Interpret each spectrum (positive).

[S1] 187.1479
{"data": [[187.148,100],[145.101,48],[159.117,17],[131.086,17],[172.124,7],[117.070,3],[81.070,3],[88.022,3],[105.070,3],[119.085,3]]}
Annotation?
Ion formula C14H19+; adduct and structure open. tR 303 s.
Peak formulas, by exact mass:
  187.148 = precursor
  172.124 = C13H16+•
  159.117 = C12H15+ loss of C2H4
  145.101 = C11H13+ loss of C3H6
  131.086 = C10H11+ loss of C4H8
  119.085 = C9H11+ loss of C5H8
  117.070 = C9H9+ loss of C5H10
  105.070 = C8H9+ loss of C6H10
  81.070 = C6H9+

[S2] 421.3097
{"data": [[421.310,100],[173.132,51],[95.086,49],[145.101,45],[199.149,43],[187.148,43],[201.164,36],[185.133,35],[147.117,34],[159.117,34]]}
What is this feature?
Ion formula C29H41O2+; adduct and structure open. tR 298 s.
Peak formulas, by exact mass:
  421.310 = precursor
  201.164 = C15H21+
  199.149 = C15H19+
  187.148 = C14H19+
  185.133 = C14H17+
  173.132 = C13H17+
  159.117 = C12H15+
  147.117 = C11H15+
  145.101 = C11H13+
  95.086 = C7H11+

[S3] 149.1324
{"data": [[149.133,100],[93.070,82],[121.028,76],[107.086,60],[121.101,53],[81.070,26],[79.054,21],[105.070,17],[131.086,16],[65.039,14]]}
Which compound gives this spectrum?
Ion formula C11H17+; adduct and structure open. tR 299 s.
Peak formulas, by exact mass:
  149.133 = precursor
  121.101 = C9H13+ loss of C2H4
  107.086 = C8H11+ loss of C3H6
  105.070 = C8H9+ loss of C3H8
  93.070 = C7H9+ loss of C4H8
  81.070 = C6H9+ loss of C5H8
  79.054 = C6H7+ loss of C5H10
  65.039 = C5H5+ loss of C6H12

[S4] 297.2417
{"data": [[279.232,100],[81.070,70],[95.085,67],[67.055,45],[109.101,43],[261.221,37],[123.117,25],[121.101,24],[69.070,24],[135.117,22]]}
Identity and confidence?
Ion formula C18H33O3+; adduct and structure open. tR 303 s.
Peak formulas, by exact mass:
  279.232 = C18H31O2+ loss of H2O
  261.221 = C18H29O+ loss of 2 H2O
  135.117 = C10H15+
  123.117 = C9H15+
  121.101 = C9H13+
  109.101 = C8H13+
  95.085 = C7H11+
  81.070 = C6H9+
  69.070 = C5H9+
  67.055 = C5H7+

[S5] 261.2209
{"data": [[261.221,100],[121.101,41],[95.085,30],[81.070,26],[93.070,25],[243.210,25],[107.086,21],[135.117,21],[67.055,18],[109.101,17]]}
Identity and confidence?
Ion formula C18H29O+; adduct and structure open. Class: Fatty Acyls. tR 303 s.
Peak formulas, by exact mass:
  261.221 = precursor
  243.210 = C18H27+ loss of H2O
  135.117 = C10H15+
  121.101 = C9H13+
  109.101 = C8H13+
  107.086 = C8H11+
  95.085 = C7H11+
  93.070 = C7H9+
  81.070 = C6H9+
  67.055 = C5H7+

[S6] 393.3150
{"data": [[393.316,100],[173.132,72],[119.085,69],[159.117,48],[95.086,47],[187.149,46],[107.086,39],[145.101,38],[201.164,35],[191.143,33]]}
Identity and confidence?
Ion formula C28H41O+; adduct and structure open. tR 297 s.
Peak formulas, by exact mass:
  393.316 = precursor
  201.164 = C15H21+
  191.143 = C13H19O+
  187.149 = C14H19+
  173.132 = C13H17+
  159.117 = C12H15+
  145.101 = C11H13+
  119.085 = C9H11+
  107.086 = C8H11+
  95.086 = C7H11+

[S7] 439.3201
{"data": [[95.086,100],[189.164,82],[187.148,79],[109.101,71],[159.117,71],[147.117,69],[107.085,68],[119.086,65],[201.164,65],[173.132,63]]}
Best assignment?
No annotation. tR 304 s.

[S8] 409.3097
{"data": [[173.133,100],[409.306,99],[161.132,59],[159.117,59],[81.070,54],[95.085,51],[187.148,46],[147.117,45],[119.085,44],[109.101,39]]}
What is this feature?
No annotation. tR 303 s.

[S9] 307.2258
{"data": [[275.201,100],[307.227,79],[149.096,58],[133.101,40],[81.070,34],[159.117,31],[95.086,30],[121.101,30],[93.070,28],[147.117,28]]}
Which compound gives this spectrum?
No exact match. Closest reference: FA 18:2;O3 ([M+H-2H2O]+ 293.2111), shifted by +14.0157 (+CH2). Ion formula C19H31O3+. Likely change: one more CH2 (methylated form or homolog). Treat the relationship as a lead only. tR 297 s.
Peak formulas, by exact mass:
  307.227 = precursor
  275.201 = C18H27O2+ loss of CH4O
  159.117 = C12H15+
  149.096 = C10H13O+
  147.117 = C11H15+
  133.101 = C10H13+
  121.101 = C9H13+
  95.086 = C7H11+
  93.070 = C7H9+
  81.070 = C6H9+

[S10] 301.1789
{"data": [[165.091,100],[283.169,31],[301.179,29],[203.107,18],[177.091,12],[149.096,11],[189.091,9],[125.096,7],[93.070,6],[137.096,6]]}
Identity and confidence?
Ion formula C19H25O3+; adduct and structure open. tR 297 s.
Peak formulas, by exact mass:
  301.179 = precursor
  283.169 = C19H23O2+ loss of H2O
  203.107 = C13H15O2+ loss of C6H10O
  189.091 = C12H13O2+
  177.091 = C11H13O2+
  165.091 = C10H13O2+
  149.096 = C10H13O+
  137.096 = C9H13O+
  125.096 = C8H13O+
  93.070 = C7H9+

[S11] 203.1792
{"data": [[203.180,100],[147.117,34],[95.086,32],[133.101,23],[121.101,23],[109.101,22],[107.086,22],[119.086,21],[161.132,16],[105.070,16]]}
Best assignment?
Ion formula C15H23+; adduct and structure open. tR 301 s.
Peak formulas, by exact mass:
  203.180 = precursor
  161.132 = C12H17+ loss of C3H6
  147.117 = C11H15+ loss of C4H8
  133.101 = C10H13+ loss of C5H10
  121.101 = C9H13+ loss of C6H10
  119.086 = C9H11+ loss of C6H12
  109.101 = C8H13+ loss of C7H10
  107.086 = C8H11+ loss of C7H12
  105.070 = C8H9+ loss of C7H14
  95.086 = C7H11+

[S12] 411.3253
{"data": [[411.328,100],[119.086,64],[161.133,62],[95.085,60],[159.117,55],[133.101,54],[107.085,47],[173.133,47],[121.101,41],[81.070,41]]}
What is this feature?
Ion formula C28H43O2+; adduct and structure open. tR 301 s.
Peak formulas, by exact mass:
  411.328 = precursor
  173.133 = C13H17+
  161.133 = C12H17+
  159.117 = C12H15+
  133.101 = C10H13+
  121.101 = C9H13+
  119.086 = C9H11+
  107.085 = C8H11+
  95.085 = C7H11+
  81.070 = C6H9+

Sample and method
Sample origin: Mus musculus
Acquired on: Q Exactive
Setting: chronic disruption of rhythms
Latitude and longitude as deposited: 40.10 N, 107.25 W
Method: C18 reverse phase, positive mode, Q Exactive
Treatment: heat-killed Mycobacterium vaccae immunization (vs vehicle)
Social defeat: SHC
Time: day 48
Material: feces
Strain: C57BL/6N
Study: ONR Primary - Stool
